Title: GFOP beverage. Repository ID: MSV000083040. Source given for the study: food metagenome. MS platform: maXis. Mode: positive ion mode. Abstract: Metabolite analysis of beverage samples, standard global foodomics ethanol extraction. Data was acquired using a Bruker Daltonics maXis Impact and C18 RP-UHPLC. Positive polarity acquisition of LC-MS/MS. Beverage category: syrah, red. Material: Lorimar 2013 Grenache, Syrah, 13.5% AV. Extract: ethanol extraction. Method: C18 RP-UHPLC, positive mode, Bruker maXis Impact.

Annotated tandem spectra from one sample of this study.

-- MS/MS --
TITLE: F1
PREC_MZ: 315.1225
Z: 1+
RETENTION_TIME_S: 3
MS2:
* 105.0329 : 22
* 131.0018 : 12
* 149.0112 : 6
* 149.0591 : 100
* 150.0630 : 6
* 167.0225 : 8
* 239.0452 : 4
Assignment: Diethylene glycol dibenzoate, O=C(OCCOCCOC(=O)c1ccccc1)c1ccccc1 or a close isomer (C18H18O5, [M+H]+). (p = 0.94).
Structure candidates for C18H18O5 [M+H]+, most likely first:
Diethylene glycol dibenzoate, O=C(OCCOCCOC(=O)c1ccccc1)c1ccccc1: 0.41
not listed: 0.59

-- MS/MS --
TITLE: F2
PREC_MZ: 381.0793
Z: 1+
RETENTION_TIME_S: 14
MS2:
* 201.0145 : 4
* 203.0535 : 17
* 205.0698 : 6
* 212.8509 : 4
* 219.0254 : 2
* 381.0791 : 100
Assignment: Composition C15H18NaO10+; not identified further. (p = 0.98)

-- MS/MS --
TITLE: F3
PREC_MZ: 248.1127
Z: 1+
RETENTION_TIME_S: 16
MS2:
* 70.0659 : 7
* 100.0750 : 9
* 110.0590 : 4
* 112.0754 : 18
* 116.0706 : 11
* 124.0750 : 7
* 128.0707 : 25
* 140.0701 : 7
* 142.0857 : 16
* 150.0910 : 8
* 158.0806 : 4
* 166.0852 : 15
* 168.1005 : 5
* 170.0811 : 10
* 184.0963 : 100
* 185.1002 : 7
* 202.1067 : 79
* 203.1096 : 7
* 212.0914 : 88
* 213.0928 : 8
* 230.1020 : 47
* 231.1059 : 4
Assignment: Main product ions: 230.1020 C10H16NO5+, 212.0914 C10H14NO4+, 202.1067 C9H16NO4+, 184.0963 C9H14NO3+. Composition C10H18NO6+; not identified further. (p = 1.00)

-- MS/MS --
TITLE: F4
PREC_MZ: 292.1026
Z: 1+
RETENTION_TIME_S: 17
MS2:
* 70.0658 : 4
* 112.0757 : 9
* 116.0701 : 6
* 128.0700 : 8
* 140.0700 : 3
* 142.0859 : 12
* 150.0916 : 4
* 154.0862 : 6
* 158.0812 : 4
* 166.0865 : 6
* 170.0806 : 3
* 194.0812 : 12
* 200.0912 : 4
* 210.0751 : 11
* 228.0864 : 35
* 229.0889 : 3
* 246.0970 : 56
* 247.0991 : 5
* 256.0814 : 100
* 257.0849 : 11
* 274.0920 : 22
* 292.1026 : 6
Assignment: Composition C11H18NO8+; not identified further. (p = 1.00)

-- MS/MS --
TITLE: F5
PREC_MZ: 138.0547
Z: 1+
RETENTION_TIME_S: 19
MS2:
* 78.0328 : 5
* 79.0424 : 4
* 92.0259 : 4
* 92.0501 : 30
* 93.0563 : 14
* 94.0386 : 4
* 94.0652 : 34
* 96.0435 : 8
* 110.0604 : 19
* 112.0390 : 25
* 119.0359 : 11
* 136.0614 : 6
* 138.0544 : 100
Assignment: Fragment formulas: 94.0652 C6H8N+, 92.0501 C6H6N+. Composition C7H8NO2+; not identified further. Likely class: Pyridines and derivatives. (p = 1.00)

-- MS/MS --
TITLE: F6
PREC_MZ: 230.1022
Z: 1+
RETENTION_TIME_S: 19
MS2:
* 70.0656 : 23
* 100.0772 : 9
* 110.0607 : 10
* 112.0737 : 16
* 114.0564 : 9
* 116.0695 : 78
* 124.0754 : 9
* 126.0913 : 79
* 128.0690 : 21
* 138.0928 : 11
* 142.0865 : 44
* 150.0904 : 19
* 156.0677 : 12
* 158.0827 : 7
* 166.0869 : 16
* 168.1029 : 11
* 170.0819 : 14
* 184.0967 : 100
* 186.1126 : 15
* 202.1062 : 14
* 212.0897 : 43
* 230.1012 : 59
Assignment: Composition C10H16NO5+; not identified further. (p = 0.99)

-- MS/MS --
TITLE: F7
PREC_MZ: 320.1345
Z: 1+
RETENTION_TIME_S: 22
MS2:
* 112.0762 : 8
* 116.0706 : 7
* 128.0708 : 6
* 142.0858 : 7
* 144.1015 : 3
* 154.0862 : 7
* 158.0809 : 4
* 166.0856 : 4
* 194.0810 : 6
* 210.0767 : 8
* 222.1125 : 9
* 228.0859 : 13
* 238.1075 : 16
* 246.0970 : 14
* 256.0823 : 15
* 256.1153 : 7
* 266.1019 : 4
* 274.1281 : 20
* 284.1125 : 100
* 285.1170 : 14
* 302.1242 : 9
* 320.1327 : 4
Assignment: Composition C13H22NO8+; not identified further. (p = 1.00)

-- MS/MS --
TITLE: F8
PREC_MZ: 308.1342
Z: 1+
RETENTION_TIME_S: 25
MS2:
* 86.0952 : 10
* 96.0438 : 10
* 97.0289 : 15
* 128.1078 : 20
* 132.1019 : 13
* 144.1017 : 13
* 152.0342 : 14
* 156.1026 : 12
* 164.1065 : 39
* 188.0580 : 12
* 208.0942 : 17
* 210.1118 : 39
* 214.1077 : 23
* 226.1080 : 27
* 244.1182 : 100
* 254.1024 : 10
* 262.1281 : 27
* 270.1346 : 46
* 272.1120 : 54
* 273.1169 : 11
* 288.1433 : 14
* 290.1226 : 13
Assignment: C12H22NO8+; most likely C12H21NO8 as [M+H]+. No structure assigned. (p = 0.94).
Structure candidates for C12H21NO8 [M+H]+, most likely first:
CC(C)CC(NC(=O)C1OC(O)C(O)C(O)C1O)C(=O)O (in silico): 0.17
CC(C)CC(NC(=O)C(O)C(O)C(O)C(O)C=O)C(=O)O (in silico): 0.04
not listed: 0.79

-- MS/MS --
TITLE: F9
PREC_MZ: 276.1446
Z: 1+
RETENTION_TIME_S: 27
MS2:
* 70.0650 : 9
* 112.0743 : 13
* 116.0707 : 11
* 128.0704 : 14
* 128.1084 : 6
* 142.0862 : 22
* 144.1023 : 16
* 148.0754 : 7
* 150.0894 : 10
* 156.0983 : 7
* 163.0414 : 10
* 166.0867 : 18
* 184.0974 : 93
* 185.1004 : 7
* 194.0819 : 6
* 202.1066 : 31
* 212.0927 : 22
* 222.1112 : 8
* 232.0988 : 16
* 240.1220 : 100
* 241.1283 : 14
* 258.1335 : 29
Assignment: Composition C12H22NO6+; not identified further. (p = 0.99)

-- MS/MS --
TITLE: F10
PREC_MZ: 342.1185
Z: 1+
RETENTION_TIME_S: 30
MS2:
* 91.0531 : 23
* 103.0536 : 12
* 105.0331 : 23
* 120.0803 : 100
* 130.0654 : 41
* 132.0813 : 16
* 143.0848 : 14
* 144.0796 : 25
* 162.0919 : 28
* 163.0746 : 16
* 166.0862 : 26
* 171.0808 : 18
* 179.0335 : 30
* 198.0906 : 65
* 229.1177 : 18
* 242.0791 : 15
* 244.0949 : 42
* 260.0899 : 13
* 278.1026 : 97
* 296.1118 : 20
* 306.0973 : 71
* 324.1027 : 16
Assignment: Composition C15H20NO8+; not identified further. (p = 1.00)

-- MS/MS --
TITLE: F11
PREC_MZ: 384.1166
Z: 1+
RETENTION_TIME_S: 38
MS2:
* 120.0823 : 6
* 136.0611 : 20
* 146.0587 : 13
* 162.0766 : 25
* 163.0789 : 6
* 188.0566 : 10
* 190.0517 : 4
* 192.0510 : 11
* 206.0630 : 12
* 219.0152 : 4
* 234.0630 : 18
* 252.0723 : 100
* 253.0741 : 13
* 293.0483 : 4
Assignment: Level 2: S-N6-succinyladenosine | C14H17N5O8 | [M+H]+ | C1(CO)OC(n2cnc3c(NC(CC(=O)O)C(=O)O)ncnc32)C(O)C1O

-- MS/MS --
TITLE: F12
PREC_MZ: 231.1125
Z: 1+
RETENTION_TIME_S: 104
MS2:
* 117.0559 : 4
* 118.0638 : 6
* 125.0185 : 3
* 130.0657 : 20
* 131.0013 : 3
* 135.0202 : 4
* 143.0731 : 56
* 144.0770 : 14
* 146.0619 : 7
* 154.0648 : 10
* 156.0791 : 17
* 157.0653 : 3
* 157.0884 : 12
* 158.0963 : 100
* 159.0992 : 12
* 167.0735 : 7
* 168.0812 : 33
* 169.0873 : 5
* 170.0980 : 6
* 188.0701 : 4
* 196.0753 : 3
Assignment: Fragments: 188.0701 C11H10NO2+, 168.0812 C12H10N+, 158.0963 C11H12N+, 154.0648 C11H8N+, 130.0657 C9H8N+, 118.0638 C8H8N+. Putatively Tetrahydroharman-3-carboxylic acid (C13H14N2O2, [M+H]+): CC1NC(C(=O)O)Cc2c1[nH]c1ccccc21

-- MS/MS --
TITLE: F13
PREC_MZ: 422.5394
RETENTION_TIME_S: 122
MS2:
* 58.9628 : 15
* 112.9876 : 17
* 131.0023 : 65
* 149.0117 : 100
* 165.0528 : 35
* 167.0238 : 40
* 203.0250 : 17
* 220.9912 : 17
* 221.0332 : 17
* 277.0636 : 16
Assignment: Unassigned.

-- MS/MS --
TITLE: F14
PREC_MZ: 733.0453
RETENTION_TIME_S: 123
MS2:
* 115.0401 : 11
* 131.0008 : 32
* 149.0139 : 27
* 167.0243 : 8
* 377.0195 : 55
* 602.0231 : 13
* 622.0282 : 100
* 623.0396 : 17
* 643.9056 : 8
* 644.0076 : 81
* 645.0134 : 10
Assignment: Unassigned.

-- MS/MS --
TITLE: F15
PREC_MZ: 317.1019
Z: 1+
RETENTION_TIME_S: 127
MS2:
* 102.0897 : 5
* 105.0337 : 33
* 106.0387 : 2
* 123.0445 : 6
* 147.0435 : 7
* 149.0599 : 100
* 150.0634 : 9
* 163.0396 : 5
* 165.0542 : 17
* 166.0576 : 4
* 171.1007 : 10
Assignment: Assigned ions: 165.0542 C9H9O3+, 149.0599 C9H9O2+, 147.0435 C9H7O2+, 105.0337 C7H5O+. Composition C17H17O6+; not identified further. (p = 0.98)

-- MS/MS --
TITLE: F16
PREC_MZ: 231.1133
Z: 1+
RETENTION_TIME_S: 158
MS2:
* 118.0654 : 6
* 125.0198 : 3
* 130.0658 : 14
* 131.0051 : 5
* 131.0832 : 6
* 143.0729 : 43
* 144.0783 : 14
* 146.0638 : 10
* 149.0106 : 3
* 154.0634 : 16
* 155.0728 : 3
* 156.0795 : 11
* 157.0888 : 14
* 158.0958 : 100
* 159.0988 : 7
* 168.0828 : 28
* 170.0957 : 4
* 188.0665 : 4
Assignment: Putatively Tetrahydroharman-3-carboxylic acid (C13H14N2O2, [M+H]+): CC1NC(C(=O)O)Cc2c1[nH]c1ccccc21

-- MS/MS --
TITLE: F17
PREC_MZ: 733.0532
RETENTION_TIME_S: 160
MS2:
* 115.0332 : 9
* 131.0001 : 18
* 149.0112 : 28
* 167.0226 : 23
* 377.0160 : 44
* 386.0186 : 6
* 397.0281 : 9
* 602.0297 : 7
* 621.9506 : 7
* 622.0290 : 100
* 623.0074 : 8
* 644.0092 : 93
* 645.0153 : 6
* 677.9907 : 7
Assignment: Unknown.

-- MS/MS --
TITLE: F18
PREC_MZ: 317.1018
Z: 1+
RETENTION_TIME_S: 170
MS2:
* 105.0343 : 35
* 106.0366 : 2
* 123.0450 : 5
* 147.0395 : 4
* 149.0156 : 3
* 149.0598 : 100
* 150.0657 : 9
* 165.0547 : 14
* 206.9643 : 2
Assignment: Composition C17H17O6+; not identified further. (p = 0.98)

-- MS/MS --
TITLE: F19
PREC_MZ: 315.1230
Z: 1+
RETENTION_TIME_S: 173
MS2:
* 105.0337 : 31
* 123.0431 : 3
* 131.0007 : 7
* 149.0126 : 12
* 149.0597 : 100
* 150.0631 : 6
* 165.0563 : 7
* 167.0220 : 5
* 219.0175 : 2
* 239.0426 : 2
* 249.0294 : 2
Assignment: Fragment formulas: 149.0597 C9H9O2+, 105.0337 C7H5O+. Diethylene glycol dibenzoate, O=C(OCCOCCOC(=O)c1ccccc1)c1ccccc1 or a close isomer (C18H18O5, [M+H]+). (p = 0.94).
Structure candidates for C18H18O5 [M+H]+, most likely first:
Diethylene glycol dibenzoate, O=C(OCCOCCOC(=O)c1ccccc1)c1ccccc1: 0.41
not listed: 0.59

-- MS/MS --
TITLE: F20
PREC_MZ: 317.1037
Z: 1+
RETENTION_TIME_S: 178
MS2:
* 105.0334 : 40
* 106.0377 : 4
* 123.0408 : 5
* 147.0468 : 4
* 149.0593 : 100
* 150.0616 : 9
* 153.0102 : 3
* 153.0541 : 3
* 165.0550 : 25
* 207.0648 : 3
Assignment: Assigned ions: 149.0593 C9H9O2+, 105.0334 C7H5O+. Composition C17H17O6+; not identified further. (p = 0.98)
